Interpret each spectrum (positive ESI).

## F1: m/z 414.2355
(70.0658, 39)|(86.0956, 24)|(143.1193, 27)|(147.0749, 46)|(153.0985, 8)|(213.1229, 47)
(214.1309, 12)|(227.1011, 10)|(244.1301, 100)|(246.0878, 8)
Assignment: C18H32N5O6+; most likely C18H31N5O6 as [M+H]+. No structure assigned. Class: Polypeptides. Estimated probability 0.92. Elutes at 1.9 min.
Annotated peaks: 244.1301 C10H18N3O4+ | 214.1309 C8H16N5O2+ | 213.1229 C10H17N2O3+ | 143.1193 C7H15N2O+ | 86.0956 C5H12N+ | 70.0658 C4H8N+
Structure candidates for C18H31N5O6 [M+H]+, most likely first: CCC(C)C(NC(=O)CN)C(=O)N1CCCC1C(=O)NC(CCC(N)=O)C(=O)O (in silico) 12% | CC(C)CC(NC(=O)CN)C(=O)N1CCCC1C(=O)NC(CCC(N)=O)C(=O)O (in silico) 8% | something else 80%

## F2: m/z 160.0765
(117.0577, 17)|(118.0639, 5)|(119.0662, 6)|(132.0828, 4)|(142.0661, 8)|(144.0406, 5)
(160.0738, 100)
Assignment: C10H10NO+; most likely C10H9NO as [M+H]+. No structure assigned. Estimated probability 0.95. Elutes at 2.0 min.
Annotated peaks: 160.0738 C10H10NO+ precursor | 142.0661 C10H8N+
Structure candidates, most likely first: Hydroxymethylquinoline, Cc1cc(O)c2ccccc2n1 as [M+H]+ 6% | Echinopsine, C[n+]1ccc(O)c2ccccc21 as [M+H]+ 5% | something else 89%

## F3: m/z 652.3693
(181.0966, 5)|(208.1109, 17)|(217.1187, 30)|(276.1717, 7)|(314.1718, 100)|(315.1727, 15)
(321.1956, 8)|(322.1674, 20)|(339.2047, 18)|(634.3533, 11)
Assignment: C30H50N7O9+; most likely C30H49N7O9 as [M+H]+. No structure assigned. Class: Polypeptides. Estimated probability 0.96. Elutes at 2.1 min.
Annotated peaks: 634.3533 C30H48N7O8+ | 208.1109 C15H14N+ | 181.0966 C9H13N2O2+
Structure candidates for C30H49N7O9 [M+H]+, most likely first: CC(C)CC(NC(=O)C1CCCN1C(=O)C(N)CCC(N)=O)C(=O)N1CCCC1C(=O)N1CCCC1C(=O)NC(C(=O)O)C(C)O (in silico) 8% | CCC(C)C(NC(=O)C1CCCN1C(=O)C(N)CCC(N)=O)C(=O)N1CCCC1C(=O)N1CCCC1C(=O)NC(C(=O)O)C(C)O (in silico) 4% | something else 88%

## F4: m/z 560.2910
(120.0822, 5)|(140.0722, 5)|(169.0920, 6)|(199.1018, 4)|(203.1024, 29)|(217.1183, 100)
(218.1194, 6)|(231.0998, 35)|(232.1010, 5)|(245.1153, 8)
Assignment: The ion is C24H42N5O10+. Class: Polypeptides. Estimated probability 1.00. Elutes at 2.1 min.
Annotated peaks: 217.1183 C9H17N2O4+ | 203.1024 C8H15N2O4+ | 199.1018 C4H15N4O5+ | 140.0722 C7H10NO2+ | 120.0822 C8H10N+

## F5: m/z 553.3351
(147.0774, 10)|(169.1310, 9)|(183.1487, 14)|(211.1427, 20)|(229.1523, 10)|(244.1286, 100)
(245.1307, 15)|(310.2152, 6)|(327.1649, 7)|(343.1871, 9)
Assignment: C26H45N6O7+; most likely C26H44N6O7 as [M+H]+. No structure assigned. Estimated probability 0.93. Elutes at 2.1 min.
Annotated peaks: 244.1286 C10H18N3O4+ | 229.1523 C11H21N2O3+ | 183.1487 C10H19N2O+ | 147.0774 C5H11N2O3+
Structure candidates for C26H44N6O7 [M+H]+, most likely first: CC(C)CC(N)C(=O)N1CCCC1C(=O)NC(C(=O)N1CCCC1C(=O)NC(CCC(N)=O)C(=O)O)C(C)C 53% | CCC(C)C(N)C(=O)N1CCCC1C(=O)NC(C(=O)N1CCCC1C(=O)NC(CCC(N)=O)C(=O)O)C(C)C (in silico) 7% | something else 40%

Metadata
Organism: Pseudomonas aeruginosa
MS platform: microTOF LC
This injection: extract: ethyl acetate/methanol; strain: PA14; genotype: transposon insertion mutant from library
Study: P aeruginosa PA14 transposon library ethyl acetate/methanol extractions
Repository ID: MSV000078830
